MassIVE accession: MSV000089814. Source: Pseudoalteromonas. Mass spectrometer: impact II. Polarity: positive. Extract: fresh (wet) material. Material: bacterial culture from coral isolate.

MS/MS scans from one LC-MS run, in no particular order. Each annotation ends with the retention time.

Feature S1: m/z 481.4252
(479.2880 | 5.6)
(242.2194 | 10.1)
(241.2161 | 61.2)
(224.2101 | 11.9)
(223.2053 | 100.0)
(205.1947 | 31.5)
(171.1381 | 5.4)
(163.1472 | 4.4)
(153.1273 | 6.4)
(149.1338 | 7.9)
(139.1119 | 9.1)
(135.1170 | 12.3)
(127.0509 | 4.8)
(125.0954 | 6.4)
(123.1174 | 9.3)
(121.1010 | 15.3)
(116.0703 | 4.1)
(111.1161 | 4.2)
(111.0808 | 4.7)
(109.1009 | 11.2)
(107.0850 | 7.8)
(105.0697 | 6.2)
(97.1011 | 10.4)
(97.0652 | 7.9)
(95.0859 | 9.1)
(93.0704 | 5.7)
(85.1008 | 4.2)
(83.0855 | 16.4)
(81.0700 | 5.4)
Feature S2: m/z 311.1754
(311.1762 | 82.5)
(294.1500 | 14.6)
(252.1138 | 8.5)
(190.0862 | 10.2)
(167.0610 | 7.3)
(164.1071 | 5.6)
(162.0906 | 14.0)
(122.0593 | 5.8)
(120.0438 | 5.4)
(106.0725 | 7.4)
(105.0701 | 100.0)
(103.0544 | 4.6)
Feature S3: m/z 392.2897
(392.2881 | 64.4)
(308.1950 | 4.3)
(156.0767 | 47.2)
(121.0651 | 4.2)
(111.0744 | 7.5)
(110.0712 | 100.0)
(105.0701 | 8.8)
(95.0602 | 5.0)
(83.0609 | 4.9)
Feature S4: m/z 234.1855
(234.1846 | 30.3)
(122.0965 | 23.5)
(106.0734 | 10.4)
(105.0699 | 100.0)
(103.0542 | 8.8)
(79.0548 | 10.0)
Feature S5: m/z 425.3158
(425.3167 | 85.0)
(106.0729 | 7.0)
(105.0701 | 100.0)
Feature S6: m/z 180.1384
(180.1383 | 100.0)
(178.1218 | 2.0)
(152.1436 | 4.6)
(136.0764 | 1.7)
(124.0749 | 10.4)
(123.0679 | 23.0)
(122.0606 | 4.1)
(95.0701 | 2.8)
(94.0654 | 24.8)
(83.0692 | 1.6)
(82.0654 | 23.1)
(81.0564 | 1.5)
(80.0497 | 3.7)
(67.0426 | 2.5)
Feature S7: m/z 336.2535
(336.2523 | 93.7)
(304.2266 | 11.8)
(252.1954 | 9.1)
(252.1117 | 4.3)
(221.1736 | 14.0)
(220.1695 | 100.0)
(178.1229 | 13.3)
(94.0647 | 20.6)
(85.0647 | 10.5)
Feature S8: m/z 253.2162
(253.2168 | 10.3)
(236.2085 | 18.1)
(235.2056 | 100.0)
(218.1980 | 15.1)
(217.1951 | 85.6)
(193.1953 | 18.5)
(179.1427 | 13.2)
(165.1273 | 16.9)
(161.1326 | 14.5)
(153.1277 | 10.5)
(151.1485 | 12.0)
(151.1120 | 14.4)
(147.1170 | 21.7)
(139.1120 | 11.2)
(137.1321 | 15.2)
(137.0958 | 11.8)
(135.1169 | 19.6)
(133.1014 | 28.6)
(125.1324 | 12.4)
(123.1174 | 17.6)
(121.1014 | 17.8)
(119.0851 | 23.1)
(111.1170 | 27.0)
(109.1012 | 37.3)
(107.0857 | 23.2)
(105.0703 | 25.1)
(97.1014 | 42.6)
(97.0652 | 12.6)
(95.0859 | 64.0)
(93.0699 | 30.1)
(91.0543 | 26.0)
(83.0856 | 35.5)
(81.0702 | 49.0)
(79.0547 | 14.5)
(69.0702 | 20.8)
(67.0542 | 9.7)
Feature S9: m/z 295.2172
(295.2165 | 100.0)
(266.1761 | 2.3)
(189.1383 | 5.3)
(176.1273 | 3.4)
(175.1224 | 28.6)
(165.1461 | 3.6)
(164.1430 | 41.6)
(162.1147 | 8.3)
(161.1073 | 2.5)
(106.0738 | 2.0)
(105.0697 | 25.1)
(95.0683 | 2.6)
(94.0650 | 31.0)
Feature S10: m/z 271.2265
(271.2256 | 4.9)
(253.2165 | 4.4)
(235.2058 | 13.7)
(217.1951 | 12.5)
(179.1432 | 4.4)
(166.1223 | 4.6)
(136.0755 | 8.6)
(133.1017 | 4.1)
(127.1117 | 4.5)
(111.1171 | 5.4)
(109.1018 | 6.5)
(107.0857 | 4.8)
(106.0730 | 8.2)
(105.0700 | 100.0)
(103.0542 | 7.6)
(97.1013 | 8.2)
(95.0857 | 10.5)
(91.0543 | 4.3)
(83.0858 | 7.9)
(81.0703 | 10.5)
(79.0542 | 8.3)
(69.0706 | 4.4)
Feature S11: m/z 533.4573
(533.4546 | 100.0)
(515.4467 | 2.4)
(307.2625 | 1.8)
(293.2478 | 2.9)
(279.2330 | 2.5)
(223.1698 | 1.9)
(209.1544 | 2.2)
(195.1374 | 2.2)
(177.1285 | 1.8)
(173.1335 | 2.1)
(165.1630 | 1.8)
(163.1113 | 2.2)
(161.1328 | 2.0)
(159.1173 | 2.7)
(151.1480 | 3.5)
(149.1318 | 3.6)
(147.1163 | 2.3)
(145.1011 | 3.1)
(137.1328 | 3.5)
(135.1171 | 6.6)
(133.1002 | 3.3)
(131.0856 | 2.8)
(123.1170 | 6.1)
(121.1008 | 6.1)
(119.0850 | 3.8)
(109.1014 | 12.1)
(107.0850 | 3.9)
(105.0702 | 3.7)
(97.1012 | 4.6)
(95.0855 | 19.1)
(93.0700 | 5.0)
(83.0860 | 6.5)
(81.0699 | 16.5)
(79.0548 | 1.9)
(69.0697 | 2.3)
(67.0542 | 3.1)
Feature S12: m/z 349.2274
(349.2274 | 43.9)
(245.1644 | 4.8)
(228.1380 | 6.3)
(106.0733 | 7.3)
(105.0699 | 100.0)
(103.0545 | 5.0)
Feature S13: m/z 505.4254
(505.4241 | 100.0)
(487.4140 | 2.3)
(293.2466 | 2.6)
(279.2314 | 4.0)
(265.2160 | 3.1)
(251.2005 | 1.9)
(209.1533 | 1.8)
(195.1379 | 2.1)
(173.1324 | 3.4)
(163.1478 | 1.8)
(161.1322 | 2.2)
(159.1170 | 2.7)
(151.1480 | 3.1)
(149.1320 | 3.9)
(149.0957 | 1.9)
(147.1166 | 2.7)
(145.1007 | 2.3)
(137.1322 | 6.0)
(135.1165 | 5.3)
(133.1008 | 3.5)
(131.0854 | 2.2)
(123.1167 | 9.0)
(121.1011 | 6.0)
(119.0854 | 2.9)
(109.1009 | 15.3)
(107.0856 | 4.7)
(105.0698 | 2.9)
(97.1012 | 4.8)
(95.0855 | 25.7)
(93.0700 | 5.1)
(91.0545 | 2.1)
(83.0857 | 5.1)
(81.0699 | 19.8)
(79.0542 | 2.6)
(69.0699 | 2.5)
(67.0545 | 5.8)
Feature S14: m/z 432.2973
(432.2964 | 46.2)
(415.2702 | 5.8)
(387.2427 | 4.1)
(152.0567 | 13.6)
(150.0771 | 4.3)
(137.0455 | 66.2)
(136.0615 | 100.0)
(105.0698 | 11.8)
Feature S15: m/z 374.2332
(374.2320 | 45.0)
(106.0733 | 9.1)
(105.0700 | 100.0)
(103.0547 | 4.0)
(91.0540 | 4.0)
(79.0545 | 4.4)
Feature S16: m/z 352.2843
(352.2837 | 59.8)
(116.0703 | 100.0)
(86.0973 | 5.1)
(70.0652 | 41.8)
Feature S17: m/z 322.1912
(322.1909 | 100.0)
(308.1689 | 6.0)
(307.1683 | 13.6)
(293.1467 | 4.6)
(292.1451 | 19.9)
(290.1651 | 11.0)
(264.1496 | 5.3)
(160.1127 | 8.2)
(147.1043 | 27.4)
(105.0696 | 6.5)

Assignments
S1 (481.4252): The ion is C30H57O4+. Retention time: 14.9 min.
Assigned peaks: 241.2161: C15H29O2+ | 223.2053: C15H27O+ | 205.1947: C15H25+ | 171.1381: C10H19O2+ | 163.1472: C12H19+ | 153.1273: C10H17O+ | 139.1119: C9H15O+ | 135.1170: C10H15+ | 125.0954: C8H13O+ | 123.1174: C9H15+ | 121.1010: C9H13+ | 111.1161: C8H15+ | 111.0808: C7H11O+ | 109.1009: C8H13+ | 107.0850: C8H11+ | 105.0697: C8H9+ | 97.1011: C7H13+ | 97.0652: C6H9O+ | 95.0859: C7H11+ | 93.0704: C7H9+ | 85.1008: C6H13+ | 83.0855: C6H11+ | 81.0700: C6H9+
S2 (311.1754): The ion is C19H23N2O2+. Retention time: 11.1 min.
Structure candidates for C19H22N2O2 [M+H]+, most likely first: N,N'-bis(2-phenylethyl)propanediamide, O=C(CC(=O)NCCc1ccccc1)NCCc1ccccc1 0.11 | something else 0.89
Assigned peaks: 311.1762: precursor | 190.0862: C11H12NO2+ | 167.0610: C11H7N2+ | 164.1071: C10H14NO+ | 162.0906: C10H12NO+ | 122.0593: C7H8NO+ | 120.0438: C7H6NO+ | 105.0701: C8H9+ | 103.0544: C8H7+
S3 (392.2897): Likely formula C22H37N3O3 ([M+H]+, ion C22H38N3O3+). Class: Carboxylic acids and derivatives. Retention time: 11.7 min.
Assigned peaks: 392.2881: precursor | 156.0767: C6H10N3O2+ | 121.0651: C8H9O+ | 110.0712: C5H8N3+ | 105.0701: C8H9+ | 95.0602: C5H7N2+ | 83.0609: C4H7N2+
S4 (234.1855): Likely formula C15H23NO ([M+H]+, ion C15H24NO+). Class: Fatty Acyls. Retention time: 10.9 min.
Structure candidates for C15H23NO [M+H]+, most likely first: N-(2-phenylethyl)heptanamide, CCCCCCC(=O)NCCc1ccccc1 (in silico) 0.11 | something else 0.89
Assigned peaks: 234.1846: precursor | 122.0965: C8H12N+ | 105.0699: C8H9+ | 103.0542: C8H7+ | 79.0548: C6H7+
S5 (425.3158): The ion is C27H41N2O2+. Retention time: 11.9 min.
Assigned peaks: 425.3167: precursor | 105.0701: C8H9+
S6 (180.1384): The ion is C11H18NO+. Retention time: 11.0 min.
Assigned peaks: 180.1383: precursor | 152.1436: C10H18N+ loss of CO | 136.0764: C8H10NO+ loss of C3H8 | 124.0749: C7H10NO+ loss of C4H8 | 123.0679: C7H9NO+• | 122.0606: C7H8NO+ loss of C4H10 | 94.0654: C6H8N+ loss of C5H10O | 82.0654: C5H8N+ loss of C6H10O | 80.0497: C5H6N+
S7 (336.2535): Likely formula C20H33NO3 ([M+H]+, ion C20H34NO3+). Retention time: 14.6 min.
Assigned peaks: 336.2523: precursor | 304.2266: C19H30NO2+ loss of CH4O | 252.1954: C15H26NO2+ loss of C5H8O | 220.1695: C14H22NO+ | 178.1229: C11H16NO+ | 94.0647: C6H8N+ | 85.0647: C5H9O+
S8 (253.2162): The ion is C16H29O2+. Retention time: 11.8 min.
Assigned peaks: 253.2168: precursor | 235.2056: C16H27O+ loss of H2O | 217.1951: C16H25+ loss of 2 H2O | 193.1953: C14H25+ loss of C2H4O2 | 179.1427: C12H19O+ loss of C4H10O | 165.1273: C11H17O+ loss of C5H12O | 153.1277: C10H17O+ | 151.1485: C11H19+ | 151.1120: C10H15O+ | 139.1120: C9H15O+ | 137.1321: C10H17+ | 137.0958: C9H13O+ | 135.1169: C10H15+ | 133.1014: C10H13+ | 125.1324: C9H17+ | 123.1174: C9H15+ | 121.1014: C9H13+ | 119.0851: C9H11+ | 111.1170: C8H15+ | 109.1012: C8H13+ | 107.0857: C8H11+ | 105.0703: C8H9+ | 97.1014: C7H13+ | 97.0652: C6H9O+ | 95.0859: C7H11+ | 93.0699: C7H9+ | 91.0543: C7H7+ | 83.0856: C6H11+ | 81.0702: C6H9+ | 79.0547: C6H7+ | 69.0702: C5H9+ | 67.0542: C5H7+
S9 (295.2172): The ion is C20H27N2+. Retention time: 10.8 min.
Assigned peaks: 295.2165: precursor | 189.1383: C12H17N2+ | 175.1224: C11H15N2+ | 164.1430: C11H18N+ | 162.1147: C10H14N2+• | 161.1073: C10H13N2+ | 105.0697: C8H9+ | 94.0650: C6H8N+
S10 (271.2265): The ion is C16H31O3+. Retention time: 13.2 min.
Assigned peaks: 271.2256: precursor | 253.2165: C16H29O2+ loss of H2O | 235.2058: C16H27O+ loss of 2 H2O | 217.1951: C16H25+ loss of 3 H2O | 133.1017: C10H13+ | 127.1117: C8H15O+ | 111.1171: C8H15+ | 109.1018: C8H13+ | 107.0857: C8H11+ | 105.0700: C8H9+ | 103.0542: C8H7+ | 97.1013: C7H13+ | 95.0857: C7H11+ | 91.0543: C7H7+ | 83.0858: C6H11+ | 81.0703: C6H9+ | 79.0542: C6H7+ | 69.0706: C5H9+
S11 (533.4573): Ion formula probably C34H61O4+. Retention time: 12.6 min.
Assigned peaks: 533.4546: precursor | 515.4467: C34H59O3+ loss of H2O | 307.2625: C20H35O2+ | 293.2478: C19H33O2+ | 223.1698: C14H23O2+ | 209.1544: C13H21O2+ | 195.1374: C12H19O2+ | 165.1630: C12H21+ | 163.1113: C11H15O+ | 161.1328: C12H17+ | 159.1173: C12H15+ | 151.1480: C11H19+ | 149.1318: C11H17+ | 147.1163: C11H15+ | 145.1011: C11H13+ | 137.1328: C10H17+ | 135.1171: C10H15+ | 133.1002: C10H13+ | 131.0856: C10H11+ | 123.1170: C9H15+ | 121.1008: C9H13+ | 119.0850: C9H11+ | 109.1014: C8H13+ | 107.0850: C8H11+ | 105.0702: C8H9+ | 97.1012: C7H13+ | 95.0855: C7H11+ | 93.0700: C7H9+ | 83.0860: C6H11+ | 81.0699: C6H9+ | 79.0548: C6H7+ | 69.0697: C5H9+ | 67.0542: C5H7+
S12 (349.2274): Formula only (level 4): C23H28N2O, [M+H]+. Retention time: 13.2 min.
Assigned peaks: 349.2274: precursor | 245.1644: C15H21N2O+ | 228.1380: C15H18NO+ | 105.0699: C8H9+ | 103.0545: C8H7+
S13 (505.4254): The ion is C32H57O4+. Retention time: 11.7 min.
Assigned peaks: 505.4241: precursor | 487.4140: C32H55O3+ loss of H2O | 293.2466: C19H33O2+ | 279.2314: C18H31O2+ | 265.2160: C17H29O2+ | 251.2005: C16H27O2+ | 209.1533: C13H21O2+ | 195.1379: C12H19O2+ | 173.1324: C13H17+ | 163.1478: C12H19+ | 161.1322: C12H17+ | 159.1170: C12H15+ | 151.1480: C11H19+ | 149.1320: C11H17+ | 149.0957: C10H13O+ | 147.1166: C11H15+ | 145.1007: C11H13+ | 137.1322: C10H17+ | 135.1165: C10H15+ | 133.1008: C10H13+ | 131.0854: C10H11+ | 123.1167: C9H15+ | 121.1011: C9H13+ | 119.0854: C9H11+ | 109.1009: C8H13+ | 107.0856: C8H11+ | 105.0698: C8H9+ | 97.1012: C7H13+ | 95.0855: C7H11+ | 93.0700: C7H9+ | 91.0545: C7H7+ | 83.0857: C6H11+ | 81.0699: C6H9+ | 79.0542: C6H7+ | 69.0699: C5H9+ | 67.0545: C5H7+
S14 (432.2973): Likely formula C23H37N5O3 ([M+H]+, ion C23H38N5O3+). Class: Imidazopyrimidines. Retention time: 10.3 min.
Structure candidates for C23H37N5O3 [M+H]+, most likely first: O=C(O)CCCCCCCCCCCCCCCCC(=O)Nc1ncnc2nc[nH]c12 (in silico) 0.13 | 9-(6-aminopurin-9-yl)-8-oxooctadecanoic acid, CCCCCCCCCC(C(=O)CCCCCCC(=O)O)n1cnc2c(N)ncnc21 0.05 | 10-(6-aminopurin-9-yl)-8-oxooctadecanoic acid, CCCCCCCCC(CC(=O)CCCCCCC(=O)O)n1cnc2c(N)ncnc21 0.03 | something else 0.79
Assigned peaks: 432.2964: precursor | 415.2702: C23H35N4O3+ loss of NH3 | 152.0567: C5H6N5O+ | 150.0771: C6H8N5+ | 137.0455: C5H5N4O+ | 136.0615: C5H6N5+ | 105.0698: C8H9+
S15 (374.2332): C22H32NO4+ fits the precursor and fragments; [M+NH4]+ of C22H28O4. Structure not assigned. Retention time: 11.6 min.
Assigned peaks: 374.2320: precursor | 105.0700: C8H9+ | 103.0547: C8H7+ | 91.0540: C7H7+ | 79.0545: C6H7+
S16 (352.2843): Likely formula C21H37NO3 ([M+H]+, ion C21H38NO3+). Class: Carboxylic acids and derivatives. Retention time: 14.9 min.
Assigned peaks: 352.2837: precursor | 116.0703: C5H10NO2+ | 86.0973: C5H12N+ | 70.0652: C4H8N+
S17 (322.1912): Tentative: Cycloprodigiosin (C20H23N3O, [M+H]+), COC1=CC(c2ccc[nH]2)=NC1=Cc1[nH]c(C)c2c1C(C)CCC2, or a close isomer. Class: Pyrroles. Retention time: 11.4 min.
Assigned peaks: 322.1909: precursor | 307.1683: C19H21N3O+• | 292.1451: C18H18N3O+ loss of C2H6 | 290.1651: C19H20N3+ loss of CH4O | 264.1496: C17H18N3+ loss of C3H6O | 160.1127: C11H14N+ | 147.1043: C10H13N+•
